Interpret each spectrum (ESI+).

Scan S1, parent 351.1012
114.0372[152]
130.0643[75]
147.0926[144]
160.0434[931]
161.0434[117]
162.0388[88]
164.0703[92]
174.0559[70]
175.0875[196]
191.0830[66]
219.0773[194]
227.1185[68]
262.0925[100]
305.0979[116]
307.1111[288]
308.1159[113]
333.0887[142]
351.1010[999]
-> C16H19N2O5S+; most likely C16H18N2O5S as [M+H]+. No structure assigned. (p = 0.94). tR 1.9 min.
Peaks:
114.0372: C5H8NS+
130.0643: C9H8N+
147.0926: C9H11N2+
160.0434: C6H10NO2S+
162.0388: C5H8NO5+
164.0703: C9H10NO2+
174.0559: C10H8NO2+
175.0875: C10H11N2O+
219.0773: C11H11N2O3+
227.1185: C14H15N2O+
307.1111: C15H19N2O3S+
333.0887: C16H17N2O4S+
351.1010: C16H19N2O5S+ (precursor)
Structure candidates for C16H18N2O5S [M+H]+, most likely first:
CC1(C)SC2C(NC(=O)C(O)c3ccccc3)C(=O)N2C1C(=O)O: 10%
none of these: 90%

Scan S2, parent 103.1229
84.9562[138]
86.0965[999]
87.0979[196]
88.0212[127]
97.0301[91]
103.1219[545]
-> C5H15N2+; most likely C5H14N2 as [M+H]+. No structure assigned. (p = 0.98). tR 1.0 min.
Peaks:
86.0965: C5H12N+
103.1219: C5H15N2+ (precursor)
Structure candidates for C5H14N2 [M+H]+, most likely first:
Cadaverine, NCCCCCN: 37%
Dimethylaminopropylamine, CN(C)CCCN: 5%
none of these: 58%

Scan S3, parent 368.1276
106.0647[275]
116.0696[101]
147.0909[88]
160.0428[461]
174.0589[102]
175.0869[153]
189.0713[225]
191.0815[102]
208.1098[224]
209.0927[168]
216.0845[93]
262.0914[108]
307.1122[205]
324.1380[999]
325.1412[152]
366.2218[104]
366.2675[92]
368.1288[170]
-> C16H22N3O5S+; most likely C16H21N3O5S as [M+H]+. No structure assigned. Likely class: Carboxylic acids and derivatives. (p = 0.94). tR 2.3 min.
Peaks:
106.0647: C7H8N+
147.0909: C9H11N2+
160.0428: C6H10NO2S+
174.0589: C7H12NO2S+
175.0869: C10H11N2O+
191.0815: C10H11N2O2+
208.1098: C12H16O3+•
209.0927: C10H13N2O3+
216.0845: C13H14NS+
307.1122: C15H19N2O3S+
324.1380: C15H22N3O3S+
368.1288: C16H22N3O5S+ (precursor)
Structure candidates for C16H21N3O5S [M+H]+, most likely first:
CC1(C)SC(C(NC(=O)C(N)c2ccccc2)C(=O)O)NC1C(=O)O: 51%
none of these: 49%

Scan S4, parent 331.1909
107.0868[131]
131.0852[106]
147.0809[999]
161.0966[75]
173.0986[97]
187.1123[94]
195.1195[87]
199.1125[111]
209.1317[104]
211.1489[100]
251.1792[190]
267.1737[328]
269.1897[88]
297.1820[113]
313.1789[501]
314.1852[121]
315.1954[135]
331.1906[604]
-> C20H27O4+; most likely C20H26O4 as [M+H]+. No structure assigned. (p = 0.82). tR 3.7 min.
Peaks:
131.0852: C10H11+
147.0809: C10H11O+
161.0966: C11H13O+
187.1123: C13H15O+
199.1125: C14H15O+
209.1317: C16H17+
211.1489: C16H19+
251.1792: C19H23+
267.1737: C19H23O+
269.1897: C19H25O+
313.1789: C20H25O3+
331.1906: C20H27O4+ (precursor)
Structure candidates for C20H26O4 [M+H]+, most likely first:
15-Hydroxy-7-oxodehydroabietic acid, CC(C)(O)c1ccc2c(c1)C(=O)CC1C(C)(C(=O)O)CCCC21C: 14%
none of these: 86%

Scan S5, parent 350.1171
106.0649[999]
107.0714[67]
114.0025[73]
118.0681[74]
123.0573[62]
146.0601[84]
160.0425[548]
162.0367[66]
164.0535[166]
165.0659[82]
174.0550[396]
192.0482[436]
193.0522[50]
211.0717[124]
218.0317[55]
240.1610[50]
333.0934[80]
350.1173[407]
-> C16H19N3O4S, [M+H]+: Ampicillin or an isomer (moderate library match). O=C(O)C1N2C(=O)C(NC(=O)C(N)c3ccccc3)C2SC1(C)C. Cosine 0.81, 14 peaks. tR 2.2 min.
Peaks:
106.0649: C7H8N+
118.0681: C5H12NS+
146.0601: C9H8NO+
160.0425: C6H10NO2S+
164.0535: C9H10NS+
165.0659: C8H9N2O2+
174.0550: C10H8NO2+
192.0482: C10H10NOS+
211.0717: C9H11N2O4+
350.1173: C16H20N3O4S+ (precursor)

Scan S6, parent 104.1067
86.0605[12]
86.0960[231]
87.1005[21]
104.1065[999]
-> Composition C5H14NO+; not identified further. (p = 1.00). tR 0.3 min.
Peaks:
86.0960: C5H12N+
104.1065: C5H14NO+ (precursor)

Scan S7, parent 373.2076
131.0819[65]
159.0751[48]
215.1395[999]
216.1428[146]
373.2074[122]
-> C16H29N4O6+; most likely C16H28N4O6 as [M+H]+. No structure assigned. (p = 0.94). tR 1.8 min.
Peaks:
131.0819: C5H11N2O2+
215.1395: C10H19N2O3+
373.2074: C16H29N4O6+ (precursor)
Structure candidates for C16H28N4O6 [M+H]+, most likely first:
CC(N)C(=O)NC(CO)C(=O)N1CCCC1C(=O)NC(C(=O)O)C(C)C (in silico): 7%
CC(C)C(NC(=O)C1CCCN1C(=O)C(NC(=O)CN)C(C)O)C(=O)O (in silico): 4%
CC(NC(=O)C(N)CO)C(=O)N1CCCC1C(=O)NC(C(=O)O)C(C)C (in silico): 4%
none of these: 85%

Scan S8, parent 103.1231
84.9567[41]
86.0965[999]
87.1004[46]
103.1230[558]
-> C5H15N2+; most likely C5H14N2 as [M+H]+. No structure assigned. (p = 0.99). tR 0.4 min.
Peaks:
86.0965: C5H12N+
103.1230: C5H15N2+ (precursor)
Structure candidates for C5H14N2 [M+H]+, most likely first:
Cadaverine, NCCCCCN: 37%
Dimethylaminopropylamine, CN(C)CCCN: 7%
N-Methylputrescine, CNCCCCN: 3%
none of these: 53%

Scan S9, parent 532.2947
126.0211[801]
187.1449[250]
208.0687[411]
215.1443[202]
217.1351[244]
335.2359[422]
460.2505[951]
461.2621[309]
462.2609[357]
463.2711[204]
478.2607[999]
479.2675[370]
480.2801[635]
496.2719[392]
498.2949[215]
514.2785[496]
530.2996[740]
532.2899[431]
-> Composition C26H46NO8S+; not identified further. (p = 0.98). tR 3.8 min.
Peaks:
126.0211: C2H8NO3S+
215.1443: C15H19O+
335.2359: C24H31O+
460.2505: C26H38NO4S+
461.2621: C26H39NO4S+•
478.2607: C26H40NO5S+
479.2675: C23H43O8S+
496.2719: C26H42NO6S+
532.2899: C26H46NO8S+ (precursor)
Structure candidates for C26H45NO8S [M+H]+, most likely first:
CCC12CCC(O)CC1C(O)C(O)C1C3CCC(C(C)CCC(=O)NCCS(=O)(=O)O)C3C(O)CC12: 18%
CC(CCC(=O)NCCS(=O)(=O)O)C1CCC2C3C(O)CC4C(O)C(O)CCC4(C)C3CC(O)C12C: 17%
CC(CCC(=O)NCCS(=O)(=O)O)C1CCC2(O)C3C(O)CC4CC(O)CC(O)C4(C)C3CCC12C: 10%
none of these: 55%

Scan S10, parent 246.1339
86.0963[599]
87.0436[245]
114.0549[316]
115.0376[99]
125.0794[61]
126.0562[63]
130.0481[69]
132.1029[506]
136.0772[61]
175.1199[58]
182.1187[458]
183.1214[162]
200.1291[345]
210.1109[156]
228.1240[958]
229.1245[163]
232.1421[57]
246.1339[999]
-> C11H20NO5+; most likely C11H19NO5 as [M+H]+. No structure assigned. Likely class: Carboxylic acids and derivatives. (p = 0.97). tR 2.7 min.
Peaks:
86.0963: C5H12N+
87.0436: C4H7O2+
114.0549: C5H8NO2+
132.1029: C6H14NO2+
200.1291: C10H18NO3+
228.1240: C11H18NO4+
246.1339: C11H20NO5+ (precursor)
Structure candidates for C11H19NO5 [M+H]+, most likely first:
2-(4-carboxybutanoylamino)-3-methylpentanoic acid, CCC(C)C(NC(=O)CCCC(=O)O)C(=O)O: 10%
2-(4-carboxybutanoylamino)-4-methylpentanoic acid, CC(C)CC(NC(=O)CCCC(=O)O)C(=O)O: 6%
none of these: 84%

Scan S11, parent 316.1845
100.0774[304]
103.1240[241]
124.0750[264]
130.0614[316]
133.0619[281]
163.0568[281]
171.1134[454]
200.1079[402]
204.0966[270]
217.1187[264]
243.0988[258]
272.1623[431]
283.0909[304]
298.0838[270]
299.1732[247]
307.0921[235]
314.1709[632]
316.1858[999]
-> Not annotated. tR 1.1 min.

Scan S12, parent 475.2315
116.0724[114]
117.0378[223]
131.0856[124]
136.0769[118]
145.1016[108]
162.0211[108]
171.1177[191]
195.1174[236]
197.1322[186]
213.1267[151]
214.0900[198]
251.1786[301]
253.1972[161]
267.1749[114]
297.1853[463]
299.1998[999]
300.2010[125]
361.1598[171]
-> Composition C26H35O8+; not identified further. (p = 0.94). tR 4.4 min.
Peaks:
131.0856: C10H11+
145.1016: C11H13+
171.1177: C13H15+
195.1174: C15H15+
197.1322: C15H17+
213.1267: C15H17O+
251.1786: C19H23+
267.1749: C19H23O+
297.1853: C20H25O2+
299.1998: C20H27O2+

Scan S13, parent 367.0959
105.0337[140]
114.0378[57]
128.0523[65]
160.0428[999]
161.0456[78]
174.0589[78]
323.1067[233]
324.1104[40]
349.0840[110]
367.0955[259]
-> C16H19N2O6S+; most likely C16H18N2O6S as [M+H]+. No structure assigned. (p = 0.97). tR 3.2 min.
Peaks:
105.0337: C7H5O+
114.0378: C5H8NS+
128.0523: C6H10NS+
160.0428: C6H10NO2S+
174.0589: C7H12NO2S+
323.1067: C15H19N2O4S+
349.0840: C16H17N2O5S+
367.0955: C16H19N2O6S+ (precursor)
Structure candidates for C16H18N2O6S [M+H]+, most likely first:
CC1(C)SC(C(NC(=O)C(=O)c2ccccc2)C(=O)O)NC1C(=O)O (in silico): 15%
CC1(C)SC(C(=O)C(NC(=O)c2ccccc2)C(=O)O)NC1C(=O)O (in silico): 6%
none of these: 79%

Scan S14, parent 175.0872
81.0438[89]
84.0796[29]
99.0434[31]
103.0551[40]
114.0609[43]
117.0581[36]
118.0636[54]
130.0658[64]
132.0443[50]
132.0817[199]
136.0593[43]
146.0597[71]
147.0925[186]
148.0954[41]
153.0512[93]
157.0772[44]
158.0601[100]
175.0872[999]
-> Composition C10H11N2O+; not identified further. (p = 0.99). tR 2.1 min.
Peaks:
81.0438: C4H5N2+
103.0551: C8H7+
117.0581: C8H7N+•
130.0658: C9H8N+
132.0443: C8H6NO+
132.0817: C9H10N+
146.0597: C9H8NO+
147.0925: C9H11N2+
158.0601: C10H8NO+
175.0872: C10H11N2O+ (precursor)

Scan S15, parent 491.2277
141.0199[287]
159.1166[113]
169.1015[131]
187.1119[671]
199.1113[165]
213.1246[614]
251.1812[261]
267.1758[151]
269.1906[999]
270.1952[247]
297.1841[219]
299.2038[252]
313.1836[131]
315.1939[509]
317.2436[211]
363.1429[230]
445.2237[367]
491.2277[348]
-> Composition C26H35O9+; not identified further. (p = 0.94). tR 4.0 min.
Peaks:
159.1166: C12H15+
169.1015: C13H13+
187.1119: C13H15O+
199.1113: C14H15O+
267.1758: C19H23O+
269.1906: C19H25O+
297.1841: C20H25O2+
315.1939: C20H27O3+
363.1429: C19H23O7+
445.2237: C25H33O7+
491.2277: C26H35O9+ (precursor)

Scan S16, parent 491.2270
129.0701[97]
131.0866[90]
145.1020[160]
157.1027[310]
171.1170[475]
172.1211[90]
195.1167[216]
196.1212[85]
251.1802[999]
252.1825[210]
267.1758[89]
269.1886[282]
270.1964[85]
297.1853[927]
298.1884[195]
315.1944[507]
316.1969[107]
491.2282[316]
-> Composition C26H35O9+; not identified further. (p = 0.99). tR 3.5 min.
Peaks:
129.0701: C10H9+
145.1020: C11H13+
171.1170: C13H15+
195.1167: C15H15+
251.1802: C19H23+
267.1758: C19H23O+
269.1886: C19H25O+
297.1853: C20H25O2+
315.1944: C20H27O3+
491.2282: C26H35O9+ (precursor)

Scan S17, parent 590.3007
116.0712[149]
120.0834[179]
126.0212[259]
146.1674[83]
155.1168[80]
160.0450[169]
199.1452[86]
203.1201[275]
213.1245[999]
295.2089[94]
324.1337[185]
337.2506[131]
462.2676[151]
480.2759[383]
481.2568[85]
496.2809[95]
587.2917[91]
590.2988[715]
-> C29H44N5O6S+; most likely C29H43N5O6S as [M+H]+. No structure assigned. (p = 0.92). tR 3.9 min.
Peaks:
116.0712: C5H10NO2+
120.0834: C5H14NS+
199.1452: C10H19N2O2+
213.1245: C10H17N2O3+
295.2089: C18H31OS+
480.2759: C26H42NO5S+
496.2809: C28H38N3O5+
590.2988: C29H44N5O6S+ (precursor)
Structure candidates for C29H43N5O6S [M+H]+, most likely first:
CSCCC(NC(=O)C(N)C(C)C)C(=O)NC(Cc1ccccc1)C(=O)N1CCCC1C(=O)N1CCCC1C(=O)O (in silico): 10%
none of these: 90%

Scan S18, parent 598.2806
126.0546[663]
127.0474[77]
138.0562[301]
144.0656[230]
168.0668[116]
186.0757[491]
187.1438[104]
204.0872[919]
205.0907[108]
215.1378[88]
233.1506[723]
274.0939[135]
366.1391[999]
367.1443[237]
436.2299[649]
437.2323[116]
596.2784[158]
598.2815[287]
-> C24H44N3O14+; most likely C24H43N3O14 as [M+H]+. No structure assigned. Likely class: Organooxygen compounds. (p = 0.97). tR 1.7 min.
Peaks:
126.0546: C6H8NO2+
144.0656: C6H10NO3+
186.0757: C8H12NO4+
187.1438: C9H19N2O2+
204.0872: C8H14NO5+
233.1506: C10H21N2O4+
274.0939: C14H14N2O4+•
366.1391: C14H24NO10+
436.2299: C18H34N3O9+
Structure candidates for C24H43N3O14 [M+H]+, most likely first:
CCC(C)C(NC(=O)C(N)C(C)OC1OC(CO)C(O)C(OC2OC(CO)C(O)C(O)C2O)C1NC(C)=O)C(=O)O (in silico): 11%
CC(=O)NC1C(OC(C)C(N)C(=O)NC(CC(C)C)C(=O)O)OC(CO)C(O)C1OC1OC(CO)C(O)C(O)C1O (in silico): 4%
none of these: 85%

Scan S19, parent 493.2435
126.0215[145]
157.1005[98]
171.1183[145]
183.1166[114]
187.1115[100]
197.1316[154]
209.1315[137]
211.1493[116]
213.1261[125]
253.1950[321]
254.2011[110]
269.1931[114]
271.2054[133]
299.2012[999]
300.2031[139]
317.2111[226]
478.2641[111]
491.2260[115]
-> Composition C26H37O9+; not identified further. (p = 0.91). tR 4.3 min.
Peaks:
157.1005: C12H13+
183.1166: C14H15+
187.1115: C13H15O+
197.1316: C15H17+
209.1315: C16H17+
211.1493: C16H19+
253.1950: C19H25+
271.2054: C19H27O+
299.2012: C20H27O2+
317.2111: C20H29O3+

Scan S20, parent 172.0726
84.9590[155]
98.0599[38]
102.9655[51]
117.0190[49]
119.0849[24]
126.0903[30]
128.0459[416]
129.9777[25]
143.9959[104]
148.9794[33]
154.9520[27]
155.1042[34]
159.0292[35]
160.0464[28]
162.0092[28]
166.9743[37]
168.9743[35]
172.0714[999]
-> [M+H]+ of C6H9N3O3: Metronidazole, Cc1ncc([N+](=O)[O-])n1CCO. (p = 0.92). tR 1.3 min.
Peaks:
98.0599: C5H8NO+
128.0459: C4H6N3O2+
172.0714: C6H10N3O3+ (precursor)
Structure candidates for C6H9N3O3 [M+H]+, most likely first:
Metronidazole, Cc1ncc([N+](=O)[O-])n1CCO: 92%
none of these: 8%

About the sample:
Organism or sample type: Mus musculus
Acquired on: maXis
Preparation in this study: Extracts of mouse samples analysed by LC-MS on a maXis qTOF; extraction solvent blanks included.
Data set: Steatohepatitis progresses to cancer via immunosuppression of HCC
